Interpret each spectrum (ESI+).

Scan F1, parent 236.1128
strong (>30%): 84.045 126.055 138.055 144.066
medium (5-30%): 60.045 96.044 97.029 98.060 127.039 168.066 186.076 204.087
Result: Composition C9H18NO6+; not identified further. Retention 0.3 min.
Peak formulas, by exact mass: 204.087: C8H14NO5+ (loss of CH4O); 186.076: C8H12NO4+ (loss of CH6O2); 168.066: C8H10NO3+ (loss of CH8O3); 144.066: C6H10NO3+ (loss of C3H8O3); 138.055: C7H8NO2+ (loss of C2H10O4); 127.039: C6H7O3+ (loss of C3H11NO3); 126.055: C6H8NO2+ (loss of C3H10O4); 98.060: C5H8NO+ (loss of C4H10O5); 97.029: C5H5O2+ (loss of C4H13NO4); 96.044: C5H6NO+ (loss of C4H12O5); 84.045: C4H6NO+ (loss of C5H12O5); 60.045: C2H6NO+ (loss of C7H12O5)

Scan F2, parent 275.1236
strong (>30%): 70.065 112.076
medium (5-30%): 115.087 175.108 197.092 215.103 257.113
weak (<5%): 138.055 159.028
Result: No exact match. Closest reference: 2,5-Bis(acetylamino)pentanoic acid, CC(=O)NCCCC(NC(C)=O)C(=O)O ([M+H]+ 217.1183), shifted by +58.0055 (+C2H2O2). That gives C11H18N2O6 ([M+H]+). The formula is firmer than the structure. Retention 0.4 min.
Peak formulas, by exact mass: 257.113: C11H17N2O5+ (loss of H2O); 215.103: C9H15N2O4+ (loss of C2H4O2); 197.092: C9H13N2O3+ (loss of C2H6O3); 175.108: C7H15N2O3+ (loss of C4H4O3); 115.087: C5H11N2O+ (loss of C6H8O5); 112.076: C6H10NO+ (loss of C5H9NO5); 70.065: C4H8N+

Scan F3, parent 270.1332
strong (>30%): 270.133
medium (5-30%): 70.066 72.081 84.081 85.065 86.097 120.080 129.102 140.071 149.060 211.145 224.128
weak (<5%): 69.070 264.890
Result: C13H20NO5+ fits the precursor and fragments; [M+H]+ of C13H19NO5. Structure not assigned. Retention 0.7 min.
Peak formulas, by exact mass: 270.133: C13H20NO5+ (precursor); 224.128: C12H18NO3+ (loss of CH2O2); 149.060: C9H9O2+ (loss of C4H11NO3); 140.071: C7H10NO2+ (loss of C6H10O3); 120.080: C8H10N+ (loss of C5H10O5); 86.097: C5H12N+ (loss of C8H8O5); 85.065: C5H9O+ (loss of C8H11NO4); 84.081: C5H10N+ (loss of C8H10O5); 72.081: C4H10N+ (loss of C9H10O5); 70.066: C4H8N+; 69.070: C5H9+

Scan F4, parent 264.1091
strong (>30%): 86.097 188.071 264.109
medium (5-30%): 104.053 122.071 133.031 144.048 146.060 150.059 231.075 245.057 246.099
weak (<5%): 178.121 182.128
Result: Ion C11H14N5O3+; neutral C11H13N5O3, RDBE 8; structure open. Retention 1.0 min.
Peak formulas, by exact mass: 264.109: C11H14N5O3+ (precursor); 246.099: C11H12N5O2+ (loss of H2O); 231.075: C10H9N5O2+•; 146.060: C9H8NO+ (loss of C2H6N4O2); 122.071: C6H8N3+ (loss of C5H6N2O3)

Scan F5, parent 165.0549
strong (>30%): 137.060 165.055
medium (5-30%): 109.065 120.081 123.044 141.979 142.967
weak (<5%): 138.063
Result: Composition C9H9O3+; not identified further. Retention 1.1 min.
Peak formulas, by exact mass: 165.055: C9H9O3+ (precursor); 137.060: C8H9O2+ (loss of CO); 123.044: C7H7O2+ (loss of C2H2O); 109.065: C7H9O+ (loss of C2O2)

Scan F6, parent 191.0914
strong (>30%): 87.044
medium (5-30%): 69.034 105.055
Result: Ion C8H15O5+, likely [M+H]+ of C8H14O5; structure open. Retention 1.7 min.
Possible structures for C8H14O5 [M+H]+ (probability): CC(O)CC(=O)OC(C)CC(=O)O, p=0.26; none of these, p=0.74
Peak formulas, by exact mass: 105.055: C4H9O3+ (loss of C4H6O2); 87.044: C4H7O2+ (loss of C4H8O3); 69.034: C4H5O+ (loss of C4H10O4)

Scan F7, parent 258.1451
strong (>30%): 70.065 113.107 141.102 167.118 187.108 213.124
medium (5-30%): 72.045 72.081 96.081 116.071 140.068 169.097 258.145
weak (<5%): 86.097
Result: Ion C11H20N3O4+, likely [M+H]+ of C11H19N3O4; structure open. Retention 2.2 min.
Possible structures for C11H19N3O4 [M+H]+ (probability): Ala-Pro-Ala, CC(N)C(=O)N1CCCC1C(=O)NC(C)C(=O)O, p=0.15; Pro-Ala-Ala, CC(NC(=O)C(C)NC(=O)C1CCCN1)C(=O)O, p=0.05; none of these, p=0.80
Peak formulas, by exact mass: 258.145: C11H20N3O4+ (precursor); 213.124: C10H17N2O3+ (loss of CH3NO); 187.108: C8H15N2O3+ (loss of C3H5NO); 169.097: C8H13N2O2+ (loss of C3H7NO2); 167.118: C9H15N2O+ (loss of C2H5NO3); 141.102: C7H13N2O+ (loss of C4H7NO3); 116.071: C5H10NO2+ (loss of C6H10N2O2); 113.107: C6H13N2+ (loss of C5H7NO4); 96.081: C6H10N+ (loss of C5H10N2O4); 86.097: C5H12N+ (loss of C6H8N2O4); 72.081: C4H10N+ (loss of C7H10N2O4); 72.045: C3H6NO+ (loss of C8H14N2O3); 70.065: C4H8N+ (loss of C7H12N2O4)

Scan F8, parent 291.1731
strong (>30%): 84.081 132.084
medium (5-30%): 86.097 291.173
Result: Ion C13H27N2O3S+, likely [M+H]+ of C13H26N2O3S; structure open. Retention 2.2 min.
Peak formulas, by exact mass: 291.173: C13H27N2O3S+ (precursor); 132.084: C6H14NS+ (loss of C7H13NO3); 86.097: C5H12N+; 84.081: C5H10N+

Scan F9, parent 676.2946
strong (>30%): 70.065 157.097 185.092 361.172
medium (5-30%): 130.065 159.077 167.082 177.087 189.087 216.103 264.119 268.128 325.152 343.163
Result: Ion C30H42N7O11+, likely [M+H]+ of C30H41N7O11; structure open. Retention 2.2 min.
Peak formulas, by exact mass: 268.128: C10H16N6O3+•; 216.103: C13H14NO2+; 189.087: C7H13N2O4+; 185.092: C8H13N2O3+; 177.087: C6H13N2O4+; 167.082: C8H11N2O2+; 159.077: C6H11N2O3+; 157.097: C7H13N2O2+; 130.065: C9H8N+; 70.065: C4H8N+

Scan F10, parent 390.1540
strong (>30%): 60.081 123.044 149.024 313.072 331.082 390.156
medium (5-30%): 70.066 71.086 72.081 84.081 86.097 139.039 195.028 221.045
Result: Composition C20H24NO7+; not identified further. Retention 2.3 min.
Peak formulas, by exact mass: 390.156: C20H24NO7+ (precursor); 331.082: C17H15O7+ (loss of C3H9N); 313.072: C17H13O6+ (loss of C3H11NO); 221.045: C11H9O5+ (loss of C9H15NO2); 195.028: C9H7O5+ (loss of C11H17NO2); 149.024: C8H5O3+; 139.039: C7H7O3+; 123.044: C7H7O2+; 86.097: C5H12N+; 84.081: C5H10N+; 72.081: C4H10N+; 71.086: C5H11+; 70.066: C4H8N+; 60.081: C3H10N+

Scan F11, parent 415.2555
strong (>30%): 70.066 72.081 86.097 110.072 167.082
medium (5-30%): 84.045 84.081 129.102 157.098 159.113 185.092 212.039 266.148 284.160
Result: Ion C19H35N4O6+, likely [M+H]+ of C19H34N4O6; structure open. Retention 2.4 min.
Peak formulas, by exact mass: 284.160: C13H22N3O4+ (loss of C6H13NO2); 185.092: C8H13N2O3+; 167.082: C8H11N2O2+; 159.113: C7H15N2O2+; 157.098: C7H13N2O2+; 129.102: C6H13N2O+; 110.072: C5H8N3+; 86.097: C5H12N+; 84.081: C5H10N+; 84.045: C4H6NO+; 72.081: C4H10N+; 70.066: C4H8N+

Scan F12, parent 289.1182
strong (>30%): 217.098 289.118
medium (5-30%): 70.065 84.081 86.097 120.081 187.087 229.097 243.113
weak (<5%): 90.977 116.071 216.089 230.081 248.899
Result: Composition C15H17N2O4+; not identified further. Retention 2.4 min.
Peak formulas, by exact mass: 289.118: C15H17N2O4+ (precursor); 243.113: C14H15N2O2+ (loss of CH2O2); 230.081: C13H12NO3+ (loss of C2H5NO); 229.097: C13H13N2O2+ (loss of C2H4O2); 217.098: C12H13N2O2+ (loss of C3H4O2); 187.087: C11H11N2O+ (loss of C4H6O3); 120.081: C8H10N+ (loss of C7H7NO4); 116.071: C5H10NO2+ (loss of C10H7NO2); 86.097: C5H12N+; 84.081: C5H10N+; 70.065: C4H8N+

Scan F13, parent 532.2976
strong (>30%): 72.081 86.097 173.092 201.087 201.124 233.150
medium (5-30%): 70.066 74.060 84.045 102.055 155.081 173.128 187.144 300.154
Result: Ion C23H42N5O9+, likely [M+H]+ of C23H41N5O9; structure open. Retention 2.7 min.
Peak formulas, by exact mass: 233.150: C10H21N2O4+; 201.124: C9H17N2O3+; 201.087: C8H13N2O4+; 187.144: C9H19N2O2+; 173.128: C8H17N2O2+; 173.092: C7H13N2O3+; 155.081: C7H11N2O2+; 102.055: C4H8NO2+; 86.097: C5H12N+; 84.045: C4H6NO+; 74.060: C3H8NO+; 72.081: C4H10N+; 70.066: C4H8N+

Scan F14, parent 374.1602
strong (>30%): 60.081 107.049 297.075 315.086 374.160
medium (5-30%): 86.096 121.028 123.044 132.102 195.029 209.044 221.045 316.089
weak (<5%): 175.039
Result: Ion C20H24NO6+, likely [M+H]+ of C20H23NO6; structure open. Retention 2.7 min.
Peak formulas, by exact mass: 374.160: C20H24NO6+ (precursor); 315.086: C17H15O6+ (loss of C3H9N); 297.075: C17H13O5+ (loss of C3H11NO); 221.045: C11H9O5+ (loss of C9H15NO); 209.044: C10H9O5+ (loss of C10H15NO); 195.029: C9H7O5+ (loss of C11H17NO); 175.039: C10H7O3+ (loss of C10H17NO3); 132.102: C6H14NO2+; 123.044: C7H7O2+; 121.028: C7H5O2+; 107.049: C7H7O+; 86.096: C5H12N+; 60.081: C3H10N+

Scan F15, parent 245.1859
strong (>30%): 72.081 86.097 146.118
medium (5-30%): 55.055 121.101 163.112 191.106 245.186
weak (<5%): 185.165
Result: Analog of ValylIsoleucine (CCC(C)C(NC(=O)C(N)C(C)C)C(=O)O); mass difference +14.0157, +CH2. So [M+H]+ of C12H24N2O3. Treat the relationship as a lead only. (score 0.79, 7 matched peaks). Retention 2.7 min.
Peak formulas, by exact mass: 245.186: C12H25N2O3+ (precursor); 185.165: C10H21N2O+ (loss of C2H4O2); 146.118: C7H16NO2+ (loss of C5H9NO); 86.097: C5H12N+ (loss of C7H13NO3); 72.081: C4H10N+ (loss of C8H15NO3); 55.055: C4H7+ (loss of C8H18N2O3)

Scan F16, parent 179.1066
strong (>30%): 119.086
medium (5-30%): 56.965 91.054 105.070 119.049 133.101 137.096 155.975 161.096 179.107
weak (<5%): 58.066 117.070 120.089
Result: Composition C11H15O2+; not identified further. Retention 2.7 min.
Peak formulas, by exact mass: 179.107: C11H15O2+ (precursor); 161.096: C11H13O+ (loss of H2O); 137.096: C9H13O+ (loss of C2H2O); 133.101: C10H13+ (loss of CH2O2); 119.086: C9H11+ (loss of C2H4O2); 119.049: C8H7O+ (loss of C3H8O); 117.070: C9H9+ (loss of C2H6O2); 105.070: C8H9+ (loss of C3H6O2); 91.054: C7H7+ (loss of C4H8O2)

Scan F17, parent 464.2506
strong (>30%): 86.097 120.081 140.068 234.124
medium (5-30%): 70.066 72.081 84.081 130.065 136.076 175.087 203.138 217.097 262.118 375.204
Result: Ion C22H34N5O6+, likely [M+H]+ of C22H33N5O6; structure open. Retention 2.8 min.
Possible structures for C22H33N5O6 [M+H]+ (probability): CC(C)CC(NC(=O)C(Cc1ccccc1)NC(=O)C(N)CC(N)=O)C(=O)NC(C)C(=O)O (in silico), p=0.12; CCC(C)C(NC(=O)C(Cc1ccccc1)NC(=O)C(N)CC(N)=O)C(=O)NC(C)C(=O)O (in silico), p=0.06; none of these, p=0.82
Peak formulas, by exact mass: 375.204: C19H27N4O4+ (loss of C3H7NO2); 262.118: C13H16N3O3+; 234.124: C12H16N3O2+; 217.097: C12H13N2O2+; 175.087: C10H11N2O+; 140.068: C5H8N4O+•; 136.076: C8H10NO+; 130.065: C9H8N+; 120.081: C8H10N+; 86.097: C5H12N+; 84.081: C5H10N+; 72.081: C4H10N+; 70.066: C4H8N+

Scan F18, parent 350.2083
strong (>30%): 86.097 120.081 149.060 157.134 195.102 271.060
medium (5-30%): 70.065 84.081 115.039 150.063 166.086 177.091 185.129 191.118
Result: Ion C18H28N3O4+, likely [M+H]+ of C18H27N3O4; structure open. Retention 2.9 min.
Peak formulas, by exact mass: 195.102: C11H15O3+ (loss of C7H13N3O); 191.118: C11H15N2O+ (loss of C7H13NO3); 185.129: C9H17N2O2+ (loss of C9H11NO2); 177.091: C11H13O2+ (loss of C7H15N3O2); 166.086: C9H12NO2+ (loss of C9H16N2O2); 157.134: C8H17N2O+ (loss of C10H11NO3); 149.060: C9H9O2+; 120.081: C8H10N+; 115.039: C5H7O3+; 86.097: C5H12N+; 84.081: C5H10N+; 70.065: C4H8N+

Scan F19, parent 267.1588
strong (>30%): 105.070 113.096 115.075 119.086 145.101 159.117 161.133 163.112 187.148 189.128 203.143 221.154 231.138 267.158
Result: Composition C15H23O4+; not identified further. Retention 2.9 min.
Peak formulas, by exact mass: 267.158: C15H23O4+ (precursor); 231.138: C15H19O2+ (loss of 2 H2O); 221.154: C14H21O2+ (loss of CH2O2); 203.143: C14H19O+ (loss of CH2O2 + H2O); 189.128: C13H17O+ (loss of C2H6O3); 187.148: C14H19+ (loss of CH4O4); 163.112: C11H15O+ (loss of C4H8O3); 161.133: C12H17+ (loss of C3H6O4); 159.117: C12H15+ (loss of C3H8O4); 145.101: C11H13+ (loss of C4H10O4); 119.086: C9H11+ (loss of C6H12O4); 115.075: C6H11O2+ (loss of C9H12O2); 113.096: C7H13O+ (loss of C8H10O3); 105.070: C8H9+ (loss of C7H14O4)

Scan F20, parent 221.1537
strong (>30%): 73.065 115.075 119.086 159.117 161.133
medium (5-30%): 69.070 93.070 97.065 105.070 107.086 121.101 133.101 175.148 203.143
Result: Composition C14H21O2+; not identified further. Retention 2.9 min.
Peak formulas, by exact mass: 203.143: C14H19O+ (loss of H2O); 175.148: C13H19+ (loss of CH2O2); 161.133: C12H17+ (loss of C2H4O2); 159.117: C12H15+ (loss of C2H6O2); 133.101: C10H13+ (loss of C4H8O2); 121.101: C9H13+ (loss of C5H8O2); 119.086: C9H11+ (loss of C5H10O2); 115.075: C6H11O2+ (loss of C8H10); 107.086: C8H11+ (loss of C6H10O2); 105.070: C8H9+ (loss of C6H12O2); 97.065: C6H9O+ (loss of C8H12O); 93.070: C7H9+ (loss of C7H12O2); 73.065: C4H9O+ (loss of C10H12O); 69.070: C5H9+ (loss of C9H12O2)

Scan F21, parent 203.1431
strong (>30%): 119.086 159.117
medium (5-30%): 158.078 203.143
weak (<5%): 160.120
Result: Composition C14H19O+; not identified further. Retention 2.9 min.
Peak formulas, by exact mass: 203.143: C14H19O+ (precursor); 159.117: C12H15+ (loss of C2H4O); 119.086: C9H11+ (loss of C5H8O)

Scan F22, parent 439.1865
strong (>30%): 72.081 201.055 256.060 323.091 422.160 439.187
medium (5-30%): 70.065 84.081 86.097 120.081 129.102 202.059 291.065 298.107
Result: Ion formula probably C24H27N2O6+. Retention 2.9 min.
Peak formulas, by exact mass: 439.187: C24H27N2O6+ (precursor); 422.160: C24H24NO6+ (loss of NH3); 323.091: C19H15O5+ (loss of C5H12N2O); 298.107: C17H16NO4+ (loss of C7H11NO2); 291.065: C18H11O4+ (loss of C6H16N2O2); 256.060: C14H10NO4+ (loss of C10H17NO2); 201.055: C12H9O3+; 129.102: C6H13N2O+; 120.081: C8H10N+; 86.097: C5H12N+; 84.081: C5H10N+; 72.081: C4H10N+; 70.065: C4H8N+

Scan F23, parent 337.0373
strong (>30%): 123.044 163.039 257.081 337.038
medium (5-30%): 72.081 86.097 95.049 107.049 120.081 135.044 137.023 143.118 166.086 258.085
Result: Ion C15H13O7S+, likely [M+H]+ of C15H12O7S; structure open. Retention 3.1 min.
Possible structures for C15H12O7S [M+H]+ (probability): O=C1c2ccc(O)cc2OCC1c1ccc(OS(=O)(=O)O)cc1 (in silico), p=0.09; O=C1c2ccc(OS(=O)(=O)O)cc2OCC1c1ccc(O)cc1 (in silico), p=0.06; none of these, p=0.85
Peak formulas, by exact mass: 337.038: C15H13O7S+ (precursor); 257.081: C15H13O4+ (loss of SO3); 163.039: C9H7O3+ (loss of C6H6O4S); 137.023: C7H5O3+; 135.044: C8H7O2+; 123.044: C7H7O2+; 107.049: C7H7O+; 95.049: C6H7O+

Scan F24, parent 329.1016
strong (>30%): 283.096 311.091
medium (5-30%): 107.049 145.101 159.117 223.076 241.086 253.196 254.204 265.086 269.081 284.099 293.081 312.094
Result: Composition C18H17O6+; not identified further. Retention 3.2 min.
Peak formulas, by exact mass: 311.091: C18H15O5+ (loss of H2O); 293.081: C18H13O4+ (loss of 2 H2O); 283.096: C17H15O4+ (loss of CH2O2); 269.081: C16H13O4+ (loss of C2H4O2); 265.086: C17H13O3+ (loss of CH2O2 + H2O); 241.086: C15H13O3+ (loss of C3H4O3); 223.076: C15H11O2+ (loss of C3H6O4); 145.101: C11H13+ (loss of C7H4O6); 107.049: C7H7O+

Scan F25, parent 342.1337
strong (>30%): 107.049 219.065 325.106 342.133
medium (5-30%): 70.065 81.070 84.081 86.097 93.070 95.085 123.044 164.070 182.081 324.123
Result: Composition C19H20NO5+; not identified further. Retention 3.2 min.
Peak formulas, by exact mass: 342.133: C19H20NO5+ (precursor); 325.106: C19H17O5+ (loss of NH3); 324.123: C19H18NO4+ (loss of H2O); 219.065: C12H11O4+ (loss of C7H9NO); 182.081: C9H12NO3+ (loss of C10H8O2); 164.070: C9H10NO2+ (loss of C10H10O3); 123.044: C7H7O2+; 107.049: C7H7O+; 95.085: C7H11+; 93.070: C7H9+; 86.097: C5H12N+; 84.081: C5H10N+; 81.070: C6H9+; 70.065: C4H8N+

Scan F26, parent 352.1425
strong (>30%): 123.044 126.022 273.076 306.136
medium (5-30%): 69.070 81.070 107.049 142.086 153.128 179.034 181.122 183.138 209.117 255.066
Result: Ion C14H26NO7S+, likely [M+H]+ of C14H25NO7S; structure open. Class: Fatty Acyls. Retention 3.4 min.
Peak formulas, by exact mass: 306.136: C13H24NO5S+ (loss of CH2O2); 209.117: C12H17O3+ (loss of C2H9NO4S); 183.138: C11H19O2+ (loss of C3H7NO5S); 181.122: C11H17O2+ (loss of C3H9NO5S); 179.034: C9H7O4+ (loss of C5H19NO3S); 153.128: C10H17O+ (loss of C4H9NO6S); 142.086: C7H12NO2+; 126.022: C2H8NO3S+; 123.044: C7H7O2+; 107.049: C7H7O+; 81.070: C6H9+; 69.070: C5H9+

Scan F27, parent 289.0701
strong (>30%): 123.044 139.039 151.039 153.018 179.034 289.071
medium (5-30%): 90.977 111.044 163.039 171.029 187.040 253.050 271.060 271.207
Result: Ion C15H13O6+, likely [M+H]+ of C15H12O6; structure open. Retention 3.5 min.
Peak formulas, by exact mass: 289.071: C15H13O6+ (precursor); 271.060: C15H11O5+ (loss of H2O); 253.050: C15H9O4+ (loss of 2 H2O); 187.040: C11H7O3+ (loss of C4H6O3); 179.034: C9H7O4+ (loss of C6H6O2); 171.029: C7H7O5+ (loss of C8H6O); 163.039: C9H7O3+ (loss of C6H6O3); 153.018: C7H5O4+ (loss of C8H8O2); 151.039: C8H7O3+ (loss of C7H6O3); 139.039: C7H7O3+ (loss of C8H6O3); 123.044: C7H7O2+ (loss of C8H6O4); 111.044: C6H7O2+ (loss of C9H6O4)

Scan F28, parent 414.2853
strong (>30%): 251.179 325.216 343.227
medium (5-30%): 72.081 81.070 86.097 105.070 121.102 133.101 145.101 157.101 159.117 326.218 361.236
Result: Ion C22H40NO6+, likely [M+NH4]+ of C22H36O6; structure open. Retention 3.5 min.
Peak formulas, by exact mass: 343.227: C22H31O3+ (loss of H9NO3); 325.216: C22H29O2+ (loss of H11NO4); 251.179: C19H23+ (loss of C3H17NO6); 159.117: C12H15+; 157.101: C12H13+; 145.101: C11H13+; 133.101: C10H13+; 121.102: C9H13+; 105.070: C8H9+; 81.070: C6H9+

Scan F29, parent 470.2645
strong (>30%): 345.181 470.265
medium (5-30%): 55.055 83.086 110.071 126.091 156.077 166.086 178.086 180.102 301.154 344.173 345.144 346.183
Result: Composition C26H36N3O5+; not identified further. May be an in-source fragment. Retention 3.6 min.
Peak formulas, by exact mass: 470.265: C26H36N3O5+ (precursor); 345.181: C19H25N2O4+ (loss of C7H11NO); 345.144: C18H21N2O5+ (loss of C8H15N); 180.102: C10H14NO2+; 178.086: C10H12NO2+; 166.086: C9H12NO2+; 156.077: C6H10N3O2+; 126.091: C7H12NO+; 110.071: C5H8N3+; 83.086: C6H11+; 55.055: C4H7+

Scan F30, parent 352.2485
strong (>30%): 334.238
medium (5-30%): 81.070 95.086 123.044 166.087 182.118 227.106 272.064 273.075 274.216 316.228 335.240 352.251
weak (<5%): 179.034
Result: Composition C20H34NO4+; not identified further. Retention 3.7 min.
Peak formulas, by exact mass: 352.251: C20H34NO4+ (precursor); 334.238: C20H32NO3+ (loss of H2O); 316.228: C20H30NO2+ (loss of 2 H2O); 274.216: C18H28NO+ (loss of C2H6O3); 182.118: C10H16NO2+ (loss of C10H18O2); 179.034: C9H7O4+ (loss of C11H27N); 166.087: C9H12NO2+ (loss of C11H22O2); 123.044: C7H7O2+; 95.086: C7H11+; 81.070: C6H9+

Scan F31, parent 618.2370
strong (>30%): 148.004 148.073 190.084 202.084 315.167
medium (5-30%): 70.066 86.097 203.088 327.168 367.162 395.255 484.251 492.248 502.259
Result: Ion C26H45NNaO10S2+, likely [M+Na]+ of C26H45NO10S2; structure open. Retention 3.8 min.
Peak formulas, by exact mass: 202.084: C10H13NNaO2+; 190.084: C9H13NNaO2+; 148.073: C7H11NNaO+; 86.097: C5H12N+; 70.066: C4H8N+

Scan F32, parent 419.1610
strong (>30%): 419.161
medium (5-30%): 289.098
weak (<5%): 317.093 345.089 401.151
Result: Ion C19H28N2NaO5S+, likely [M+Na]+ of C19H28N2O5S; structure open. Retention 3.8 min.
Possible structures for C19H28N2O5S [M+Na]+ (probability): CC(C)(CO)C(O)C(=O)NCCC(=O)NCCSC(=O)Cc1ccccc1 (in silico), p=0.21; none of these, p=0.79
Peak formulas, by exact mass: 419.161: C19H28N2NaO5S+ (precursor); 401.151: C19H26N2NaO4S+ (loss of H2O); 345.089: C15H18N2NaO4S+ (loss of C4H10O); 317.093: C14H18N2NaO3S+ (loss of C5H10O2); 289.098: C13H18N2NaO2S+ (loss of C6H10O3)

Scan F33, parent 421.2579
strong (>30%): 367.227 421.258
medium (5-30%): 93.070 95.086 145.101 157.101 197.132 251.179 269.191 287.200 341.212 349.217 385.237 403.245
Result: Precursor ion composition C24H37O6+; no structure assigned. Retention 3.9 min.
Peak formulas, by exact mass: 421.258: C24H37O6+ (precursor); 385.237: C24H33O4+ (loss of 2 H2O); 367.227: C24H31O3+ (loss of 3 H2O); 349.217: C24H29O2+ (loss of H8O4); 341.212: C22H29O3+ (loss of C2H8O3); 287.200: C19H27O2+ (loss of C5H10O4); 269.191: C19H25O+ (loss of C5H12O5); 197.132: C15H17+; 157.101: C12H13+; 145.101: C11H13+; 95.086: C7H11+; 93.070: C7H9+
